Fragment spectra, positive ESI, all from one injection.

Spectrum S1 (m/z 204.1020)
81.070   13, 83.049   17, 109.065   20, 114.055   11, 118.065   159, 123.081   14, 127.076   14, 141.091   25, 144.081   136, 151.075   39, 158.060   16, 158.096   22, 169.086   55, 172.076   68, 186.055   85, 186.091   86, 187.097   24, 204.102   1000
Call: Ion formula C12H14NO2+; adduct and structure open. Confidence 1.00. Retention 2.2 min.
Annotated peaks: 81.070 C6H9+ | 83.049 C5H7O+ | 109.065 C7H9O+ (loss of C5H5NO) | 114.055 C5H8NO2+ (loss of C7H6) | 118.065 C8H8N+ (loss of C4H6O2) | 123.081 C8H11O+ (loss of C4H3NO) | 127.076 C7H11O2+ (loss of C5H3N) | 144.081 C10H10N+ (loss of C2H4O2) | 151.075 C9H11O2+ (loss of C3H3N) | 158.060 C10H8NO+ (loss of C2H6O) | 158.096 C11H12N+ (loss of CH2O2) | 172.076 C11H10NO+ (loss of CH4O) | 186.091 C12H12NO+ (loss of H2O) | 204.102 C12H14NO2+ precursor

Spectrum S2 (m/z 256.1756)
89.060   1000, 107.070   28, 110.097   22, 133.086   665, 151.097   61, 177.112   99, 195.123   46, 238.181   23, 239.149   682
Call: Best structure, with high confidence: pentaethylene glycol, OCCOCCOCCOCCOCCO (C10H22O6, [M+NH4]+). Confidence 0.91. Retention 2.2 min.
Structure candidates for C10H22O6 [M+NH4]+, most likely first: pentaethylene glycol, OCCOCCOCCOCCOCCO (0.91) | not listed (0.09)
Annotated peaks: 89.060 C4H9O2+ (*CCOCCO) | 133.086 C6H13O3+ (*CCOCCOCCO) | 151.097 C6H15O4+ (*OCCOCCOCCO) | 177.112 C8H17O4+ (*CCOCCOCCOCCO) | 195.123 C8H19O5+ (*OCCOCCOCCOCCO) | 239.149 C10H23O6+ (loss of NH3)

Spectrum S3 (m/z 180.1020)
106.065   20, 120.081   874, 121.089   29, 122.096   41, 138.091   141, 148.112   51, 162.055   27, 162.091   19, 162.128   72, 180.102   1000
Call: Ion formula C10H14NO2+; adduct and structure open. Confidence 1.00. Retention 2.2 min.
Annotated peaks: 120.081 C8H10N+ (loss of C2H4O2) | 122.096 C8H12N+ (loss of C2H2O2) | 138.091 C8H12NO+ (loss of C2H2O) | 180.102 C10H14NO2+ precursor

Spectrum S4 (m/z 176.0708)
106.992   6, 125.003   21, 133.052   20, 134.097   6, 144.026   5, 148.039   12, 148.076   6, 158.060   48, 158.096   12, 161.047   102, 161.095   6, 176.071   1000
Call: Ion formula C10H10NO2+; adduct and structure open. Confidence 1.00. Retention 2.3 min.
Annotated peaks: 133.052 C8H7NO+• | 148.039 C8H6NO2+ (loss of C2H4) | 148.076 C9H10NO+ (loss of CO) | 158.060 C10H8NO+ (loss of H2O) | 161.047 C9H7NO2+• | 176.071 C10H10NO2+ precursor

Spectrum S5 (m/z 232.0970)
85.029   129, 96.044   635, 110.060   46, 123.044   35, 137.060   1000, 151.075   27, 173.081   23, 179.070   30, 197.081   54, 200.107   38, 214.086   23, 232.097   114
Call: Ion formula C13H14NO3+; adduct and structure open. Confidence 0.99. Retention 2.2 min.
Annotated peaks: 85.029 C4H5O2+ | 96.044 C5H6NO+ | 110.060 C6H8NO+ | 137.060 C8H9O2+ (loss of C5H5NO) | 232.097 C13H14NO3+ precursor

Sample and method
Source given for the study: environmental samples
Instrument: Q Exactive
Study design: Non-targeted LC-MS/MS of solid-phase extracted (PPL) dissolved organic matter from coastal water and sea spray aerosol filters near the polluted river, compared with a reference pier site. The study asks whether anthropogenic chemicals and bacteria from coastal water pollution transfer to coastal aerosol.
Material: aerosol filter extract
Data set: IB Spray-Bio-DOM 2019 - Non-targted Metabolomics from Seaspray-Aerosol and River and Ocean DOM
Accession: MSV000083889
